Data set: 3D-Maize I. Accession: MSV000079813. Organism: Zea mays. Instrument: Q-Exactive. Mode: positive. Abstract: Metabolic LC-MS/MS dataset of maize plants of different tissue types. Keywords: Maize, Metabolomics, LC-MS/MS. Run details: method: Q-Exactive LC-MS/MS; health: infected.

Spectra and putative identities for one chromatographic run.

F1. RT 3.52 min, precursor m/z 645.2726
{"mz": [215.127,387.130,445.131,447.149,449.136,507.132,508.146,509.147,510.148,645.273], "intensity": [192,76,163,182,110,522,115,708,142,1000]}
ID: C28H46NaO15+; most likely C28H46O15 as [M+Na]+. No structure assigned. Estimated probability 0.92.
Annotated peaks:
  215.127 C11H19O4+
  387.130 C17H23O10+
  445.131 C17H26NaO12+
  507.132 C18H28NaO15+
  509.147 C18H30NaO15+
  645.273 C28H46NaO15+ (precursor)

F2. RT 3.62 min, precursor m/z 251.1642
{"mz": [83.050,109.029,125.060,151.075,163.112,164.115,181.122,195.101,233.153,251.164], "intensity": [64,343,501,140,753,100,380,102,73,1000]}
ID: Composition C15H23O3+; not identified further. Estimated probability 1.00.
Annotated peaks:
  83.050 C5H7O+
  109.029 C6H5O2+
  125.060 C7H9O2+
  151.075 C9H11O2+
  163.112 C11H15O+ loss of C4H8O2
  181.122 C11H17O2+ loss of C4H6O
  195.101 C11H15O3+ loss of C4H8
  233.153 C15H21O2+ loss of H2O
  251.164 C15H23O3+ (precursor)

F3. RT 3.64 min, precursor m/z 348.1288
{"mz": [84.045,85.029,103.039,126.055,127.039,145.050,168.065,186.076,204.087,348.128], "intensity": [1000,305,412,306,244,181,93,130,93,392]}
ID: Composition C14H22NO9+; not identified further. Estimated probability 0.98.
Annotated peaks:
  84.045 C4H6NO+
  85.029 C4H5O2+
  103.039 C4H7O3+
  126.055 C6H8NO2+
  127.039 C6H7O3+
  145.050 C6H9O4+
  168.065 C8H10NO3+
  186.076 C8H12NO4+
  204.087 C8H14NO5+
  348.128 C14H22NO9+ (precursor)

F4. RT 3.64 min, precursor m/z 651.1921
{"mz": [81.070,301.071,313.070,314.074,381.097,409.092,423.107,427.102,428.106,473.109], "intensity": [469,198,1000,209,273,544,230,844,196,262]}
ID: C30H35O16+; most likely C30H34O16 as [M+H]+. No structure assigned. Estimated probability 0.98.
Annotated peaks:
  81.070 C6H9+
  301.071 C16H13O6+
  313.070 C17H13O6+
  381.097 C21H17O7+
  409.092 C22H17O8+
  423.107 C23H19O8+
  427.102 C22H19O9+
  473.109 C23H21O11+

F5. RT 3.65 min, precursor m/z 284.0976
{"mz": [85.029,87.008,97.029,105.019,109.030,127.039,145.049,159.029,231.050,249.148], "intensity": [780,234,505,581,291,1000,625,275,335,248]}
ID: C9H18NO9+; most likely C9H14O9 as [M+NH4]+. No structure assigned. Estimated probability 0.92.
Annotated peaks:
  85.029 C4H5O2+
  87.008 C3H3O3+
  97.029 C5H5O2+
  105.019 C3H5O4+
  127.039 C6H7O3+
  145.049 C6H9O4+
  159.029 C6H7O5+
  231.050 C9H11O7+ loss of 2 H2O + NH3
Candidates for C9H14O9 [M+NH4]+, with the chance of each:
  O=C(O)CC(=O)OCC1OC(O)C(O)C(O)C1O: 38%
  not listed: 62%

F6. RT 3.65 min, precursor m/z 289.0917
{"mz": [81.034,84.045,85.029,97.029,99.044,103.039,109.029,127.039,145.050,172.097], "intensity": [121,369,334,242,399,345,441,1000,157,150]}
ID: Composition C12H17O8+; not identified further. Estimated probability 1.00.
Annotated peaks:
  81.034 C5H5O+
  85.029 C4H5O2+
  97.029 C5H5O2+
  99.044 C5H7O2+
  103.039 C4H7O3+
  109.029 C6H5O2+
  127.039 C6H7O3+
  145.050 C6H9O4+

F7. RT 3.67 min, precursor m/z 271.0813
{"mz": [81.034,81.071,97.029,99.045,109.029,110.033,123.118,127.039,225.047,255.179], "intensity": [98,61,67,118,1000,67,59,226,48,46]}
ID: Composition C12H15O7+; not identified further. Another ion of the same compound would help confirm this. Estimated probability 0.97.
Annotated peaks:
  81.034 C5H5O+
  97.029 C5H5O2+
  109.029 C6H5O2+
  127.039 C6H7O3+

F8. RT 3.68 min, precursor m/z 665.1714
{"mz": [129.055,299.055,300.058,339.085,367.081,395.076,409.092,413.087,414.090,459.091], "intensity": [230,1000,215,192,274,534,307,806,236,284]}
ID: C30H33O17+; most likely C30H32O17 as [M+H]+. No structure assigned. Estimated probability 0.94.
Annotated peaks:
  129.055 C6H9O3+
  299.055 C16H11O6+
  367.081 C20H15O7+
  395.076 C21H15O8+
  409.092 C22H17O8+
  413.087 C21H17O9+

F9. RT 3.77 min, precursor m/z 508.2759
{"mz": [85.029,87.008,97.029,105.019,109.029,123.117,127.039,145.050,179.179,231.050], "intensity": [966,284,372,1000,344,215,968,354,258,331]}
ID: C23H42NO11+; most likely C23H38O11 as [M+NH4]+. No structure assigned. Estimated probability 0.90.
Annotated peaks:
  85.029 C4H5O2+
  87.008 C3H3O3+
  97.029 C5H5O2+
  105.019 C3H5O4+
  109.029 C6H5O2+
  123.117 C9H15+
  127.039 C6H7O3+
  145.050 C6H9O4+
  179.179 C13H23+
  231.050 C9H11O7+

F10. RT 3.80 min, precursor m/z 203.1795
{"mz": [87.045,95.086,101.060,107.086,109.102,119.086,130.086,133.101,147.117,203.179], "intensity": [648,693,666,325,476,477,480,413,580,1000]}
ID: Composition C15H23+; not identified further. Estimated probability 0.99.
Annotated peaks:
  95.086 C7H11+
  107.086 C8H11+ loss of C7H12
  109.102 C8H13+ loss of C7H10
  119.086 C9H11+ loss of C6H12
  133.101 C10H13+ loss of C5H10
  147.117 C11H15+ loss of C4H8
  203.179 C15H23+ (precursor)

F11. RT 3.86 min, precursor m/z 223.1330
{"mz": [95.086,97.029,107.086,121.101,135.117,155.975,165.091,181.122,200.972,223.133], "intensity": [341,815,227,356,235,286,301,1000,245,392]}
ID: Composition C13H19O3+; not identified further. Estimated probability 0.99.
Annotated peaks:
  95.086 C7H11+
  97.029 C5H5O2+
  107.086 C8H11+
  121.101 C9H13+
  135.117 C10H15+ loss of C3H4O3
  165.091 C10H13O2+ loss of C3H6O
  181.122 C11H17O2+ loss of C2H2O
  223.133 C13H19O3+ (precursor)

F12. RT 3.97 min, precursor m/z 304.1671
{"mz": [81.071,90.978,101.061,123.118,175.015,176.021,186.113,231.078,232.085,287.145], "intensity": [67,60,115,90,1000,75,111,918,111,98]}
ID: C14H27NO4P+; most likely C14H23O4P as [M+NH4]+. No structure assigned. Estimated probability 0.93.
Annotated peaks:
  175.015 C6H8O4P+
  231.078 C10H16O4P+ loss of C4H11N
Candidates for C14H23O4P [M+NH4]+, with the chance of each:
  dibutyl phenyl phosphate, CCCCOP(=O)(OCCCC)Oc1ccccc1: 10%
  (2,4-ditert-butylphenyl) dihydrogen phosphate, CC(C)(C)c1ccc(OP(=O)(O)O)c(C(C)(C)C)c1: 9%
  (3,5-ditert-butylphenyl) dihydrogen phosphate, CC(C)(C)c1cc(OP(=O)(O)O)cc(C(C)(C)C)c1: 5%
  not listed: 76%

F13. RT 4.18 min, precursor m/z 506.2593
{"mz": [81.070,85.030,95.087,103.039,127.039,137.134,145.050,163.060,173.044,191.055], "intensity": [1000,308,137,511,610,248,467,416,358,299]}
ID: C23H40NO11+; most likely C23H36O11 as [M+NH4]+. No structure assigned. Estimated probability 1.00.
Annotated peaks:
  81.070 C6H9+
  103.039 C4H7O3+
  127.039 C6H7O3+
  145.050 C6H9O4+
  163.060 C6H11O5+
  173.044 C7H9O5+
  191.055 C7H11O6+

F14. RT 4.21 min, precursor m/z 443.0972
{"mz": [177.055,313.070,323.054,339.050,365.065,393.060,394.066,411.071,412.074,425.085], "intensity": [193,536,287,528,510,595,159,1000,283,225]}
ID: C22H19O10+; most likely C22H18O10 as [M+H]+. No structure assigned. Estimated probability 0.92.
Annotated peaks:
  177.055 C10H9O3+
  313.070 C17H13O6+
  323.054 C18H11O6+
  339.050 C18H11O7+
  365.065 C20H13O7+ loss of C2H6O3
  393.060 C21H13O8+ loss of CH6O2
  411.071 C21H15O9+ loss of CH4O

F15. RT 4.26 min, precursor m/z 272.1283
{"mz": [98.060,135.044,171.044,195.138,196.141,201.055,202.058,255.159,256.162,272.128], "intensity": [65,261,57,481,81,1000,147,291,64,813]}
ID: Composition C16H18NO3+; not identified further. Estimated probability 1.00.
Annotated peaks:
  98.060 C5H8NO+
  135.044 C8H7O2+
  171.044 C11H7O2+
  201.055 C12H9O3+ loss of C4H9N
  272.128 C16H18NO3+ (precursor)

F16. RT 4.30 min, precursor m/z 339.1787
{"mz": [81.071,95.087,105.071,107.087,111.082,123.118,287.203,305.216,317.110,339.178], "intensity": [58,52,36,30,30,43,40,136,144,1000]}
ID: Not annotated.

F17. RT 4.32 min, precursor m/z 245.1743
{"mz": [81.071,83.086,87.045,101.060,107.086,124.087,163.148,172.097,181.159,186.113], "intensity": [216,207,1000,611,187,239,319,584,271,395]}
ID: Composition C13H25O4+; not identified further. Another ion of the same compound would help confirm this. Estimated probability 0.95.
Annotated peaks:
  81.071 C6H9+
  83.086 C6H11+
  87.045 C4H7O2+
  101.060 C5H9O2+
  107.086 C8H11+
  163.148 C12H19+ loss of CH6O4
  181.159 C12H21O+ loss of CH2O2 + H2O

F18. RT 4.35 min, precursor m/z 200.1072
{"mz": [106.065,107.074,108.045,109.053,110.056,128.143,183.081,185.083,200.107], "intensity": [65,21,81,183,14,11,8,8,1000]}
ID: C13H14NO+; most likely C13H13NO as [M+H]+. No structure assigned. Estimated probability 1.00.
Annotated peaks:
  106.065 C7H8N+ loss of C6H6O
  107.074 C7H9N+•
  108.045 C6H6NO+ loss of C7H8
  109.053 C6H7NO+•
  183.081 C13H11O+ loss of NH3
  200.107 C13H14NO+ (precursor)

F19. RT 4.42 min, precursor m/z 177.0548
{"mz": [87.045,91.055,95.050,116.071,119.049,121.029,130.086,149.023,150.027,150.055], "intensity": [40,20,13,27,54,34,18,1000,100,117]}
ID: Best ion formula, uncertain: C10H9O3+. Estimated probability 0.69.
Annotated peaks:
  119.049 C8H7O+ loss of C2H2O2
  149.023 C8H5O3+ loss of C2H4

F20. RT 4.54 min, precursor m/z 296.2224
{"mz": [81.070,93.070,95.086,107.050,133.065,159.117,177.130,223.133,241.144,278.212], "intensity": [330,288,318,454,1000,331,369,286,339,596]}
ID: Composition C17H30NO3+; not identified further. Estimated probability 0.97.
Annotated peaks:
  81.070 C6H9+
  93.070 C7H9+
  95.086 C7H11+
  107.050 C7H7O+
  133.065 C9H9O+
  159.117 C12H15+
  223.133 C13H19O3+ loss of C4H11N
  278.212 C17H28NO2+ loss of H2O

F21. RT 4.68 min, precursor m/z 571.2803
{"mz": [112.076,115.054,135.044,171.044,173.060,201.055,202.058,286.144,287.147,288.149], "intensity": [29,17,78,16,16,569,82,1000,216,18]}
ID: Composition C34H39N2O6+; not identified further. Class: Benzodioxoles. Estimated probability 1.00.
Annotated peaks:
  135.044 C8H7O2+
  201.055 C12H9O3+
  286.144 C17H20NO3+

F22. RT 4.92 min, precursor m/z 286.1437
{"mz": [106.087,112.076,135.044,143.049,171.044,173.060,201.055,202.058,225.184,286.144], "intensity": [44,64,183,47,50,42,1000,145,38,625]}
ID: Level 3: C17H19NO3 | [M+H]+ | Piperine or isomer | O=C(C=CC=Cc1ccc2c(c1)OCO2)N1CCCCC1.
Annotated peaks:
  112.076 C6H10NO+
  135.044 C8H7O2+
  143.049 C10H7O+
  171.044 C11H7O2+
  173.060 C11H9O2+
  201.055 C12H9O3+ loss of C5H11N
  286.144 C17H20NO3+ (precursor)

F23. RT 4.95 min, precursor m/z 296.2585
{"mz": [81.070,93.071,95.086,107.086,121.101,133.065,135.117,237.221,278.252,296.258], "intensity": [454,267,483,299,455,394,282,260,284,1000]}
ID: Composition C18H34NO2+; not identified further. Estimated probability 0.98.
Annotated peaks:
  81.070 C6H9+
  95.086 C7H11+
  107.086 C8H11+
  121.101 C9H13+
  133.065 C9H9O+
  135.117 C10H15+
  237.221 C16H29O+ loss of C2H5NO
  296.258 C18H34NO2+ (precursor)

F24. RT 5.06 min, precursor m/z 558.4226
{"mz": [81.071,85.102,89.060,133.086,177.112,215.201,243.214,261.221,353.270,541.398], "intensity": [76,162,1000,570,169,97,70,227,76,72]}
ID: C27H60NO10+; most likely C27H56O10 as [M+NH4]+. No structure assigned. Estimated probability 0.96.
Annotated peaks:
  85.102 C6H13+
  89.060 C4H9O2+
  133.086 C6H13O3+
  177.112 C8H17O4+
  215.201 C13H27O2+
  261.221 C18H29O+
Candidates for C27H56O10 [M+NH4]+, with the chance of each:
  CCCCCCCCCOCCOCCOCCOCCOCCOCCOCCOCCOCCO: 19%
  not listed: 81%

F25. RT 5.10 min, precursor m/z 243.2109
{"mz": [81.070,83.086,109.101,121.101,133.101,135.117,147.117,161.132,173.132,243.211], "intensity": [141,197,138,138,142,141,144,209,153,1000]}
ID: Composition C18H27+; not identified further. Estimated probability 1.00.
Annotated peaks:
  81.070 C6H9+
  83.086 C6H11+
  109.101 C8H13+
  121.101 C9H13+
  133.101 C10H13+
  135.117 C10H15+
  147.117 C11H15+ loss of C7H12
  161.132 C12H17+ loss of C6H10
  173.132 C13H17+ loss of C5H10
  243.211 C18H27+ (precursor)

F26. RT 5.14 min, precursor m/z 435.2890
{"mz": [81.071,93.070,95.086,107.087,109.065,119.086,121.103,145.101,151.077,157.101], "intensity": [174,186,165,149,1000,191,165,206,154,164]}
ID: Composition C29H39O3+; not identified further. Estimated probability 0.93.
Annotated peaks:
  81.071 C6H9+
  93.070 C7H9+
  95.086 C7H11+
  109.065 C7H9O+
  119.086 C9H11+
  145.101 C11H13+
  157.101 C12H13+

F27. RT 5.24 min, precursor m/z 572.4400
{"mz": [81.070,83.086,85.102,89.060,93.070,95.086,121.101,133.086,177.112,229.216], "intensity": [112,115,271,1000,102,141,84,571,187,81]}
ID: C28H62NO10+; most likely C28H58O10 as [M+NH4]+. No structure assigned. Class: Organooxygen compounds. Estimated probability 0.95.
Annotated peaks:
  81.070 C6H9+
  83.086 C6H11+
  85.102 C6H13+
  89.060 C4H9O2+
  93.070 C7H9+
  95.086 C7H11+
  121.101 C9H13+
  133.086 C6H13O3+
  177.112 C8H17O4+
  229.216 C14H29O2+
Candidates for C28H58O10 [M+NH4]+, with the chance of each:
  CCCCCCCCCCOCCOCCOCCOCCOCCOCCOCCOCCOCCO: 46%
  CC(C)CCCCCCCOCCOCCOCCOCCOCCOCCOCCOCCOCCO: 5%
  not listed: 49%

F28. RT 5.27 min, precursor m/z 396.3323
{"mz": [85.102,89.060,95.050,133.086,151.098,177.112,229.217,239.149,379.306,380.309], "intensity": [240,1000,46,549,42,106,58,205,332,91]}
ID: C20H46NO6+; most likely C20H42O6 as [M+NH4]+. No structure assigned. Estimated probability 0.95.
Annotated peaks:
  85.102 C6H13+
  89.060 C4H9O2+
  95.050 C6H7O+
  133.086 C6H13O3+
  177.112 C8H17O4+
  239.149 C10H23O6+
  379.306 C20H43O6+ loss of NH3
Candidates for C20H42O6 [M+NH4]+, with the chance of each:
  2-[2-[2-[2-(2-decoxyethoxy)ethoxy]ethoxy]ethoxy]ethanol, CCCCCCCCCCOCCOCCOCCOCCOCCO: 52%
  CCCCC(C)CCCCOCCOCCOCCOCCOCCO: 6%
  CCCCCCC(C)CCOCCOCCOCCOCCOCCO: 5%
  CC(C)CCCCCCCOCCOCCOCCOCCOCCO: 4%
  CCCCCC(C)CCCOCCOCCOCCOCCOCCO: 4%
  not listed: 29%

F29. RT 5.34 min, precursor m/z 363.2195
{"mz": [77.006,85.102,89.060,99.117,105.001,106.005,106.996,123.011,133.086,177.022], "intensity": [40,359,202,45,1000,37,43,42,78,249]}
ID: C18H35O5S+; most likely C18H34O5S as [M+H]+. No structure assigned. Estimated probability 0.95.
Annotated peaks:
  85.102 C6H13+
  99.117 C7H15+
  105.001 C3H5O2S+
  123.011 C3H7O3S+
  177.022 C6H9O4S+
Candidates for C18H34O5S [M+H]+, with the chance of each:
  CCCCCCCCCCCCOC(=O)CCS(=O)CCC(=O)O (in silico): 12%
  not listed: 88%

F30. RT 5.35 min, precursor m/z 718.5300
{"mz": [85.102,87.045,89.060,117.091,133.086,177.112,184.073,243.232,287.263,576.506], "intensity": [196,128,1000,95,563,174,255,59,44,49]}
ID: C35H76NO13+; most likely C35H72O13 as [M+NH4]+. No structure assigned. Estimated probability 0.95.
Annotated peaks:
  85.102 C6H13+
  87.045 C4H7O2+
  89.060 C4H9O2+
  117.091 C6H13O2+
  133.086 C6H13O3+
  177.112 C8H17O4+
  184.073 C9H12O4+•
  243.232 C15H31O2+
Candidates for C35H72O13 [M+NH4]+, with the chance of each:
  CCCCCCCCCCCOCCOCCOCCOCCOCCOCCOCCOCCOCCOCCOCCOCCO: 48%
  not listed: 52%

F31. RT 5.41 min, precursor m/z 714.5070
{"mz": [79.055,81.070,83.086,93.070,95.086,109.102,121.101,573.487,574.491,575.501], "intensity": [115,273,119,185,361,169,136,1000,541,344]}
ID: Composition C39H73NO8P+; not identified further. Estimated probability 0.99.
Annotated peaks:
  79.055 C6H7+
  81.070 C6H9+
  83.086 C6H11+
  93.070 C7H9+
  95.086 C7H11+
  109.102 C8H13+
  121.101 C9H13+
  573.487 C37H65O4+

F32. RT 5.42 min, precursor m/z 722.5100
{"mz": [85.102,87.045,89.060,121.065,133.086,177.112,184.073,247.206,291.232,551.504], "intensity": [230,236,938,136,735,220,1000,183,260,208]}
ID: Level 4: C41H73NO7P+.
Annotated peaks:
  85.102 C6H13+
  87.045 C4H7O2+
  121.065 C8H9O+
  184.073 C5H15NO4P+
  247.206 C17H27O+
  291.232 C19H31O2+
  551.504 C35H67O4+

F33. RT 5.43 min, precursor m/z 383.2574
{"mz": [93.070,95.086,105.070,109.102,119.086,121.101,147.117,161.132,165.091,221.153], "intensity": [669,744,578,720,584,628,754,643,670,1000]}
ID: Composition C25H35O3+; not identified further. Estimated probability 1.00.
Annotated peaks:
  93.070 C7H9+
  95.086 C7H11+
  105.070 C8H9+
  109.102 C8H13+
  119.086 C9H11+
  121.101 C9H13+
  147.117 C11H15+
  161.132 C12H17+
  165.091 C10H13O2+
  221.153 C14H21O2+

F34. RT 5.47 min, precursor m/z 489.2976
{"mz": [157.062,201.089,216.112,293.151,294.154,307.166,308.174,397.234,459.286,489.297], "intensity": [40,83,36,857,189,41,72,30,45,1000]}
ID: C30H42NaO4+; most likely C30H42O4 as [M+Na]+. No structure assigned. Estimated probability 0.95.
Annotated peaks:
  157.062 C9H10NaO+
  201.089 C11H14NaO2+
  293.151 C18H22NaO2+
  307.166 C19H24NaO2+
  459.286 C29H40NaO3+ loss of CH2O
  489.297 C30H42NaO4+ (precursor)

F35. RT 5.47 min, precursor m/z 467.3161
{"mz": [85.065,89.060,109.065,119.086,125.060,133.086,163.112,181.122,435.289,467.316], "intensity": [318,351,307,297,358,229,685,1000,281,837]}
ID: Composition C30H43O4+; not identified further. Estimated probability 0.99.
Annotated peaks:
  85.065 C5H9O+
  109.065 C7H9O+
  119.086 C9H11+
  125.060 C7H9O2+
  163.112 C11H15O+
  181.122 C11H17O2+
  435.289 C29H39O3+ loss of CH4O
  467.316 C30H43O4+ (precursor)

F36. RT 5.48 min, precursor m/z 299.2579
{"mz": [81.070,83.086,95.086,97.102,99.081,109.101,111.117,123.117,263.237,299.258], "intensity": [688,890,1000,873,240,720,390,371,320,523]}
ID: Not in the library, but it fragments like FA 18:2 offset by +18.0106 = +H2O. That gives C18H35O3+. Most simply water added: a hydrated form, or a less dehydrated ion of the same compound, position undetermined. The link is tentative.
Annotated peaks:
  81.070 C6H9+
  83.086 C6H11+
  95.086 C7H11+
  97.102 C7H13+
  99.081 C6H11O+
  109.101 C8H13+
  111.117 C8H15+
  123.117 C9H15+
  263.237 C18H31O+ loss of 2 H2O
  299.258 C18H35O3+ (precursor)

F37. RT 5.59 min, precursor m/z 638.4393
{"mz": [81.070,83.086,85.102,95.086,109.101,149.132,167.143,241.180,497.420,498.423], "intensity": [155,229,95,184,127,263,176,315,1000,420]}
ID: Composition C32H65NO9P+; not identified further. Estimated probability 1.00.
Annotated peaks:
  81.070 C6H9+
  83.086 C6H11+
  85.102 C6H13+
  95.086 C7H11+
  109.101 C8H13+
  149.132 C11H17+
  167.143 C11H19O+
  241.180 C14H25O3+
  497.420 C30H57O5+

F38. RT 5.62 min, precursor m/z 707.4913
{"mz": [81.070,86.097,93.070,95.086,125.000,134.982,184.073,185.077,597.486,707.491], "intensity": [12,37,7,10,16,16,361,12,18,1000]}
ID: No annotation.
